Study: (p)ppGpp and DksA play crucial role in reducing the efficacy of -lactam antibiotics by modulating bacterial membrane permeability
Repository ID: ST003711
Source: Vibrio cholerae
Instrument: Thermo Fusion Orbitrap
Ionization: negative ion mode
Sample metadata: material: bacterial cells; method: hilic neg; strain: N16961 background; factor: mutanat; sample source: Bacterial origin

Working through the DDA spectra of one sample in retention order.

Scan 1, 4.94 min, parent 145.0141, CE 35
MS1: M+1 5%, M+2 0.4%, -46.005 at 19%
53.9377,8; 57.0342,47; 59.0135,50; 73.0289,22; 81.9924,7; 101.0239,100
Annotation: Composition C5H5O5-; not identified further. Confidence 0.99.
Peak formulas, by exact mass: 101.0239: C4H5O3- loss of CO2; 73.0289: C3H5O2- loss of C2O3; 59.0135: C2H3O2- loss of C3H2O3; 57.0342: C3H5O- loss of C2O4

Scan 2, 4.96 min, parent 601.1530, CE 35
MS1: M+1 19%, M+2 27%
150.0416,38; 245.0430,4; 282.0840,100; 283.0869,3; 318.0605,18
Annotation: Composition C20H26ClN10O10-; not identified further. Another ion of the same compound would help confirm this. Confidence 0.97.
Peak formulas, by exact mass: 150.0416: C5H4N5O-

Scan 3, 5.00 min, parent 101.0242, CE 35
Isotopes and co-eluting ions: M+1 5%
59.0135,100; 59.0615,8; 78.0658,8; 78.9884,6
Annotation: Composition C4H5O3-; not identified further. Confidence 1.00.
Peak formulas, by exact mass: 59.0135: C2H3O2- loss of C2H2O

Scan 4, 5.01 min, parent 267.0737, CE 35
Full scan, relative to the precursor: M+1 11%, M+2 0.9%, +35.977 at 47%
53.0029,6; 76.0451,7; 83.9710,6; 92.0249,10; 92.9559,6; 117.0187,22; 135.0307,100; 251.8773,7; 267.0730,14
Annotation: Composition C10H11N4O5-; not identified further. Possibly formed in the source. Confidence 1.00.
Peak formulas, by exact mass: 267.0730: C10H11N4O5- precursor; 135.0307: C5H3N4O-; 117.0187: C4H5O4-; 92.0249: C4H2N3-; 53.0029: C3HO-

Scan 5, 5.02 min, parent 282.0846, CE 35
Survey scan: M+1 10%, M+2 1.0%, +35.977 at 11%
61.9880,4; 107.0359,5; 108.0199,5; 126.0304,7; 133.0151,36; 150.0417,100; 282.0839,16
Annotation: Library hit: Guanosine; C10H13N5O5; [M-H]-; Nc1nc(=O)c2ncn(C3OC(CO)C(O)C3O)c2[nH]1. No standard was run, so an isomer is possible. Co-elutes with 2, which gives this ion as a fragment: possibly formed in the source.
Peak formulas, by exact mass: 282.0839: C10H12N5O5- precursor; 150.0417: C5H4N5O- (*n1cnc2c(=O)nc(N)[nH]c21); 126.0304: C4H4N3O2-; 108.0199: C4H2N3O-; 107.0359: C4H3N4-

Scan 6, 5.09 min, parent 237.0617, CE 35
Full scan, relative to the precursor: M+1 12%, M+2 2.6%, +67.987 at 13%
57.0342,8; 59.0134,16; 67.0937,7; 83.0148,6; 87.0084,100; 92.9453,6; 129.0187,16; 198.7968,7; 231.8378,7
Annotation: C8H13O8-; most likely C8H14O8 as [M-H]-. No structure assigned. Confidence 0.92.
Chance of each structure for C8H14O8 [M-H]-: O=C(O)C(=O)CC(O)C(O)C(O)C(O)CO 0.52; 3-Deoxy-manno-oct-2-ulosonic acid, O=C(O)C1(O)CC(O)C(O)C(C(O)CO)O1 0.26; something else 0.22
Peak formulas, by exact mass: 129.0187: C5H5O4-; 87.0084: C3H3O3-; 59.0134: C2H3O2-; 57.0342: C3H5O-

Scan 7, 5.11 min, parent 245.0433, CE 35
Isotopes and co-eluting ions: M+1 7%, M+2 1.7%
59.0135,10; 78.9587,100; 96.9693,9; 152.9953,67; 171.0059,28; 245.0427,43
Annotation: Composition C6H14O8P-; not identified further. Confidence 1.00.
Peak formulas, by exact mass: 245.0427: C6H14O8P- precursor; 171.0059: C3H8O6P- loss of C3H6O2; 152.9953: C3H6O5P- loss of C3H8O3; 96.9693: H2O4P-; 78.9587: O3P-; 59.0135: C2H3O2-

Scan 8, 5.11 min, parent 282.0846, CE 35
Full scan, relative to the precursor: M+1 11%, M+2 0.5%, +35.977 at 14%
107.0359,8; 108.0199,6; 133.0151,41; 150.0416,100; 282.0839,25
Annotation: Neutral formula C10H13N5O5 ([M-H]-); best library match Guanosine, SMILES Nc1nc(=O)c2ncn(C3OC(CO)C(O)C3O)c2[nH]1.
Peak formulas, by exact mass: 282.0839: C10H12N5O5- precursor; 150.0416: C5H4N5O- (*n1cnc2c(=O)nc(N)[nH]c21); 108.0199: C4H2N3O-; 107.0359: C4H3N4-

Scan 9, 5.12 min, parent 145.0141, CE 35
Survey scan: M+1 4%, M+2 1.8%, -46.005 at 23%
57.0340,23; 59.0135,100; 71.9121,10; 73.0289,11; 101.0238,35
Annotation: Composition C5H5O5-; not identified further. Confidence 0.99.
Peak formulas, by exact mass: 101.0238: C4H5O3- loss of CO2; 73.0289: C3H5O2- loss of C2O3; 59.0135: C2H3O2- loss of C3H2O3; 57.0340: C3H5O- loss of C2O4

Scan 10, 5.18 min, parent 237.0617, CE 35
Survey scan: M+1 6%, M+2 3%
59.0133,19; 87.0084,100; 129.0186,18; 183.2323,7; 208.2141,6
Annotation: Composition C8H13O8-; not identified further. Confidence 0.99.
Chance of each structure for C8H14O8 [M-H]-: 3-Deoxy-manno-oct-2-ulosonic acid, O=C(O)C1(O)CC(O)C(O)C(C(O)CO)O1 0.31; O=C(O)C(=O)CC(O)C(O)C(O)C(O)CO 0.25; something else 0.44
Peak formulas, by exact mass: 129.0186: C5H5O4-; 87.0084: C3H3O3-; 59.0133: C2H3O2-

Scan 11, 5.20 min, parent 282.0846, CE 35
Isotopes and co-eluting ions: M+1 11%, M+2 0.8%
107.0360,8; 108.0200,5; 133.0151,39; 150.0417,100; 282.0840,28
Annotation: Neutral formula C10H13N5O5 ([M-H]-); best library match Guanosine, SMILES Nc1nc(=O)c2ncn(C3OC(CO)C(O)C3O)c2[nH]1.
Peak formulas, by exact mass: 282.0840: C10H12N5O5- precursor; 150.0417: C5H4N5O- (*n1cnc2c(=O)nc(N)[nH]c21); 108.0200: C4H2N3O-; 107.0360: C4H3N4-

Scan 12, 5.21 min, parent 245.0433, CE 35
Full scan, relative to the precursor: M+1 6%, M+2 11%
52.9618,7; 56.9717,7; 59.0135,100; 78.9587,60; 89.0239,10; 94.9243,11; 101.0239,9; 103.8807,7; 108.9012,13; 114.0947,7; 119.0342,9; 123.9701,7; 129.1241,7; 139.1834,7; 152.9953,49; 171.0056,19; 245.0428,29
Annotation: Composition C6H14O8P-; not identified further. Confidence 0.97.
Peak formulas, by exact mass: 245.0428: C6H14O8P- precursor; 171.0056: C3H8O6P- loss of C3H6O2; 152.9953: C3H6O5P- loss of C3H8O3; 119.0342: C4H7O4-; 101.0239: C4H5O3-; 89.0239: C3H5O3-; 78.9587: O3P-; 59.0135: C2H3O2-

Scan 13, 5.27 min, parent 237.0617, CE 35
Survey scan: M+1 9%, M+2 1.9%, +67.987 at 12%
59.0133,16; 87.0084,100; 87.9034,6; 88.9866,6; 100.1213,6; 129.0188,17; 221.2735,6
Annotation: Composition C8H13O8-; not identified further. Confidence 0.99.
Chance of each structure for C8H14O8 [M-H]-: 3-Deoxy-manno-oct-2-ulosonic acid, O=C(O)C1(O)CC(O)C(O)C(C(O)CO)O1 0.31; O=C(O)C(=O)CC(O)C(O)C(O)C(O)CO 0.25; something else 0.44
Peak formulas, by exact mass: 129.0188: C5H5O4-; 87.0084: C3H3O3-; 59.0133: C2H3O2-

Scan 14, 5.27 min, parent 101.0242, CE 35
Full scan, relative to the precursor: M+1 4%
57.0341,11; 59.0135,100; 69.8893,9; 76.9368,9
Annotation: Composition C4H5O3-; not identified further. Confidence 1.00.
Peak formulas, by exact mass: 59.0135: C2H3O2- loss of C2H2O; 57.0341: C3H5O- loss of CO2

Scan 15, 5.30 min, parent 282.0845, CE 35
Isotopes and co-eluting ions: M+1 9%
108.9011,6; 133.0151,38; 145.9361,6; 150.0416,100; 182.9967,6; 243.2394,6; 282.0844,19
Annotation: C10H12N5O5-; most likely C10H13N5O5 as [M-H]-. No structure assigned. Confidence 0.93.
Chance of each structure for C10H13N5O5 [M-H]-: Guanosine, Nc1nc2c(ncn2C2OC(CO)C(O)C2O)c(=O)[nH]1 0.13; something else 0.87
Peak formulas, by exact mass: 282.0844: C10H12N5O5- precursor; 150.0416: C5H4N5O-

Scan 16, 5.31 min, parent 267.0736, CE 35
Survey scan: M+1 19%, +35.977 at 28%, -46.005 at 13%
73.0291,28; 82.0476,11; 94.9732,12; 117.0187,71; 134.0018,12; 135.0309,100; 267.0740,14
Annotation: Composition C10H11N4O5-; not identified further. Confidence 1.00.
Peak formulas, by exact mass: 267.0740: C10H11N4O5- precursor; 135.0309: C5H3N4O-; 117.0187: C4H5O4-; 73.0291: C3H5O2-

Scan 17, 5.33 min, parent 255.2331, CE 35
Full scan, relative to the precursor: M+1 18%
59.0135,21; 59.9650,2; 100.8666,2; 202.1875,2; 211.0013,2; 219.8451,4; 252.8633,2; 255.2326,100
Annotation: Composition C16H31O2-; not identified further. Confidence 0.92.
Chance of each structure for C16H32O2 [M-H]-: tetradecan-2-yl acetate, CCCCCCCCCCCCC(C)OC(C)=O 0.08; Tetradecyl acetate, CCCCCCCCCCCCCCOC(C)=O 0.05; tetradecan-6-yl acetate, CCCCCCCCC(CCCCC)OC(C)=O 0.04; tetradecan-7-yl acetate, CCCCCCCC(CCCCCC)OC(C)=O 0.04; something else 0.79
Peak formulas, by exact mass: 255.2326: C16H31O2- precursor; 59.0135: C2H3O2-

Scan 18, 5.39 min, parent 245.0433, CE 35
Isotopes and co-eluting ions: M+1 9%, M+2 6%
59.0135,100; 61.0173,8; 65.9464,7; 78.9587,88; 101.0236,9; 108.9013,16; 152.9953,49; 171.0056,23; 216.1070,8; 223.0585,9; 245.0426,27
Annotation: Composition C6H14O8P-; not identified further. Confidence 0.97.
Peak formulas, by exact mass: 245.0426: C6H14O8P- precursor; 171.0056: C3H8O6P- loss of C3H6O2; 152.9953: C3H6O5P- loss of C3H8O3; 101.0236: C4H5O3-; 78.9587: O3P-; 59.0135: C2H3O2-

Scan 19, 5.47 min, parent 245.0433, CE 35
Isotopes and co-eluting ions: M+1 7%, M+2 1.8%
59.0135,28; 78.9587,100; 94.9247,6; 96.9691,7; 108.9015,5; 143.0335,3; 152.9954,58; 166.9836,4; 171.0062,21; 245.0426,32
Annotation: Composition C6H14O8P-; not identified further. Confidence 1.00.
Peak formulas, by exact mass: 245.0426: C6H14O8P- precursor; 171.0062: C3H8O6P- loss of C3H6O2; 152.9954: C3H6O5P- loss of C3H8O3; 96.9691: H2O4P-; 78.9587: O3P-; 59.0135: C2H3O2-

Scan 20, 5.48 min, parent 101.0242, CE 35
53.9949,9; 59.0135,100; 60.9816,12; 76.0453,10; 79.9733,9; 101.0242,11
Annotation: Composition C4H5O3-; not identified further. Confidence 0.97.
Peak formulas, by exact mass: 101.0242: C4H5O3- precursor; 59.0135: C2H3O2- loss of C2H2O

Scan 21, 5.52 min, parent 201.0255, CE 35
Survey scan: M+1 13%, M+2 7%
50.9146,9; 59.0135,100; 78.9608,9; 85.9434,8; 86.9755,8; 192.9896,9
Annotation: Unknown.

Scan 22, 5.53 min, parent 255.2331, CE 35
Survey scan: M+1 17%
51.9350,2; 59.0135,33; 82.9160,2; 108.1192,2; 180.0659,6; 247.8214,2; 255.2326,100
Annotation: Composition C16H31O2-; not identified further. Confidence 0.91.
Chance of each structure for C16H32O2 [M-H]-: tetradecan-2-yl acetate, CCCCCCCCCCCCC(C)OC(C)=O 0.09; Tetradecyl acetate, CCCCCCCCCCCCCCOC(C)=O 0.05; tetradecan-6-yl acetate, CCCCCCCCC(CCCCC)OC(C)=O 0.05; tetradecan-7-yl acetate, CCCCCCCC(CCCCCC)OC(C)=O 0.05; something else 0.76
Peak formulas, by exact mass: 255.2326: C16H31O2- precursor; 59.0135: C2H3O2-

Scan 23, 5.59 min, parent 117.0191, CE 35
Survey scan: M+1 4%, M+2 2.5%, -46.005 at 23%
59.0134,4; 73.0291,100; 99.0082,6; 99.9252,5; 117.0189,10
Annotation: Composition C4H5O4-; not identified further. Confidence 1.00.
Peak formulas, by exact mass: 117.0189: C4H5O4- precursor; 99.0082: C4H3O3- loss of H2O; 73.0291: C3H5O2- loss of CO2; 59.0134: C2H3O2- loss of C2H2O2

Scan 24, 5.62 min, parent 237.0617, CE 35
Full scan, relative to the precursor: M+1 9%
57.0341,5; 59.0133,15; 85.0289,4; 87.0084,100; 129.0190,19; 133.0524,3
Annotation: Composition C8H13O8-; not identified further. Confidence 1.00.
Peak formulas, by exact mass: 129.0190: C5H5O4-; 87.0084: C3H3O3-; 85.0289: C4H5O2-; 59.0133: C2H3O2-; 57.0341: C3H5O-

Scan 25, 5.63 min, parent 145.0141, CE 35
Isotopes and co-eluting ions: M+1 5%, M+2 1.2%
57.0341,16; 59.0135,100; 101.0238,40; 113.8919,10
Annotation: C5H5O5-; most likely C5H6O5 as [M-H]-. No structure assigned. Confidence 0.99.
Peak formulas, by exact mass: 101.0238: C4H5O3- loss of CO2; 59.0135: C2H3O2- loss of C3H2O3; 57.0341: C3H5O- loss of C2O4

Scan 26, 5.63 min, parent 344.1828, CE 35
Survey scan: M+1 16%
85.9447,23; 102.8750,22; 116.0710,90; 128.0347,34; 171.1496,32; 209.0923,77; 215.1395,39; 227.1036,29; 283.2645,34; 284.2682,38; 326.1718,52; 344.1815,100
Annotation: C15H26N3O6-; most likely C15H27N3O6 as [M-H]-. No structure assigned. Confidence 0.98.
Chance of each structure for C15H27N3O6 [M-H]-: Glu-Val-Val, CC(C)C(NC(=O)C(NC(=O)C(N)CCC(=O)O)C(C)C)C(=O)O 0.40; something else 0.60
Peak formulas, by exact mass: 344.1815: C15H26N3O6- precursor; 326.1718: C15H24N3O5- loss of H2O; 227.1036: C10H15N2O4-; 215.1395: C10H19N2O3-; 209.0923: C10H13N2O3-; 171.1496: C9H19N2O-; 128.0347: C5H6NO3-; 116.0710: C5H10NO2-

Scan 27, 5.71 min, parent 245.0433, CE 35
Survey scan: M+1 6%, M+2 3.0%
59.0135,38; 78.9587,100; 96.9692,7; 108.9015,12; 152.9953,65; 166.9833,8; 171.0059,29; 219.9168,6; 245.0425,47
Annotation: Composition C6H14O8P-; not identified further. Confidence 1.00.
Peak formulas, by exact mass: 245.0425: C6H14O8P- precursor; 171.0059: C3H8O6P- loss of C3H6O2; 152.9953: C3H6O5P- loss of C3H8O3; 96.9692: H2O4P-; 78.9587: O3P-; 59.0135: C2H3O2-

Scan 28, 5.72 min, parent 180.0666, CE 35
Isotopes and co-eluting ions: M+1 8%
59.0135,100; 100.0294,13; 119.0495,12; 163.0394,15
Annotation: Composition C9H10NO3-; not identified further. Confidence 1.00.
Peak formulas, by exact mass: 163.0394: C9H7O3- loss of NH3; 119.0495: C8H7O- loss of CH3NO2; 59.0135: C2H3O2-

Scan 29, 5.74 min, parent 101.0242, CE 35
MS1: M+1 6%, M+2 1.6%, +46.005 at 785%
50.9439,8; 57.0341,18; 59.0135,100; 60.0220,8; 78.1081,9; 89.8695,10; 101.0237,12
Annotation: Composition C4H5O3-; not identified further. Confidence 1.00.
Peak formulas, by exact mass: 101.0237: C4H5O3- precursor; 59.0135: C2H3O2- loss of C2H2O; 57.0341: C3H5O- loss of CO2
